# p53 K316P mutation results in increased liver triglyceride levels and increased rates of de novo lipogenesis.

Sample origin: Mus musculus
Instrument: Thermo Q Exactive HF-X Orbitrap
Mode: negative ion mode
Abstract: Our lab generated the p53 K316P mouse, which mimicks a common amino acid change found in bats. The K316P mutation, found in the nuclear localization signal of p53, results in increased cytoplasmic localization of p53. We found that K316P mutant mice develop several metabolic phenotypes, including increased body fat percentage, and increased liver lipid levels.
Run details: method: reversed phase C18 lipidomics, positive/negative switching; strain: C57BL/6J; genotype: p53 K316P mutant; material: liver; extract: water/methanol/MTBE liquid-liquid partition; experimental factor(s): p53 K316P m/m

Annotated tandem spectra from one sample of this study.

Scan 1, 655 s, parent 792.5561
strong (>30%): 283.265 [C18H35O2-] 329.248
medium (5-30%): 61.002 62.013 78.958 88.123 140.011 [C6H4O4-•] 148.841 196.038 [C5H11NO5P-] 229.083 285.259 [C21H33-] 302.234 [C16H32NO4-]
Annotation: Level 3: PE 18:0_22:5 | C45H80NO8P | [M-H]-.

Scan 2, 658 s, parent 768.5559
strong (>30%): 283.264 [C18H35O2-] 305.249 [C20H33O2-]
medium (5-30%): 61.002 66.088 78.958 140.011 [C2H7NO4P-] 245.265
weak (<5%): 220.065 247.096 [C7H20O7P-] 430.742
Annotation: Head-group and chain ions give phosphatidylethanolamine: PE 18:0_20:3, C43H80NO8P, [M-H]-.

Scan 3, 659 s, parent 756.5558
strong (>30%): 279.233 [C18H31O2-]
medium (5-30%): 61.000 279.199 281.248 295.263 297.280 [C19H37O2-] 307.265 [C20H35O2-]
weak (<5%): 78.958 129.043 140.011 224.987 328.360
Annotation: PE 18:2_19:0, C42H80NO8P, [M-H]-; phosphatidylethanolamine by its class-specific fragments.

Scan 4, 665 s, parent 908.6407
strong (>30%): 303.233 [C20H31O2-] 337.312 [C22H41O2-]
medium (5-30%): 78.958 80.010 311.294 329.250 [C22H33O2-] 582.379 [C28H57NO9P-]
Annotation: Likely formula C50H90NO8P ([M+HCOO]-, ion C51H91NO10P-). Class: Glycerophospholipids. Confidence 0.92.

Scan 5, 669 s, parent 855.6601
strong (>30%): 78.958 168.042 795.640 [C46H88N2O6P- (loss of C2H4O2)]
medium (5-30%): 61.001 283.265 [C18H35O2-] 303.233 304.235
weak (<5%): 60.998 208.905 219.880 258.780 358.001 380.447 410.860 604.525 787.127
Annotation: sphingomyelin; SM 42:3;O2; C47H91N2O6P; [M+HCOO]-.

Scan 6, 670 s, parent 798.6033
strong (>30%): 283.265 [C18H35O2-] 307.265 [C20H35O2-]
medium (5-30%): 78.958 168.042 255.234 [C16H31O2-] 279.234 [C18H31O2-] 281.250 [C18H33O2-] 309.281 [C20H37O2-] 311.298 [C20H39O2-]
weak (<5%): 61.005 224.069
Annotation: Likely formula C45H86NO8P ([M-H]-, ion C45H85NO8P-). Class: Glycerophospholipids. Confidence 0.98.
Ranked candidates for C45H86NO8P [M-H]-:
  CCCCCC=CCC=CCCCCCCCCCC(=O)OC(COC(=O)CCCCCCCCCCCCCCCCC)COP(=O)(O)OCCN(C)C, p=0.18
  CCCCCC=CCC=CCCCCCCCCCC(=O)OCC(COP(=O)(O)OCCN(C)C)OC(=O)CCCCCCCCCCCCCCCCC, p=0.11
  none of these, p=0.71

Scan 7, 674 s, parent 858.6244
strong (>30%): 279.233 [C18H31O2-] 311.296 [C20H39O2-]
medium (5-30%): 61.002 78.957 168.042 279.199 283.264 307.264
weak (<5%): 180.013 199.077 304.113
Annotation: Likely formula C46H88NO8P ([M+HCOO]-, ion C47H89NO10P-). Confidence 0.96.

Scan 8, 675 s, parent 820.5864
strong (>30%): 303.233 [C20H31O2-] 337.311 [C22H41O2-]
medium (5-30%): 61.004 61.987 72.943 78.958 246.047 311.295
Annotation: The ion is C47H83NO8P-. Confidence 0.99.

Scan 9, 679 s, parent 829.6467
strong (>30%): 78.958 168.043 [C4H11NO4P-] 769.628 [C44H86N2O6P- (loss of C2H4O2)]
medium (5-30%): 61.003 61.006 149.051 215.877 624.508
Annotation: Level 3: SM 40:2;O2 | C45H89N2O6P | [M+HCOO]-.

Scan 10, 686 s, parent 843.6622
strong (>30%): 78.958 168.042 783.640 [C45H88N2O6P- (loss of C2H4O2)]
medium (5-30%): 61.002 740.673 [C45H91NO4P- (loss of C2HNO4)]
weak (<5%): 774.407
Annotation: SM 41:2;O2, C46H91N2O6P, [M+HCOO]-; sphingomyelin by its class-specific fragments.

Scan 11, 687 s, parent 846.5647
strong (>30%): 78.958 214.863 281.249 [C18H33O2-] 297.280 [C19H37O2-] 331.265 [C22H35O2-]
medium (5-30%): 60.979 72.080 140.010 168.042 175.986 212.050 214.889 283.266 [C18H35O2-] 295.264 [C17H36NaO2-] 425.137 464.318 468.007
Annotation: Lipid PE O-40:5 (C45H82NO7P, [M-H+HCOONa]-); chains and positions are not fixed. Another ion of the same compound would help confirm this. Confidence 0.92.

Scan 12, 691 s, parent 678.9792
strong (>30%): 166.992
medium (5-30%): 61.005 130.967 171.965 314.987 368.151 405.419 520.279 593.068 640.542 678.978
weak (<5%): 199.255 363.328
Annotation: No confident match or formula.
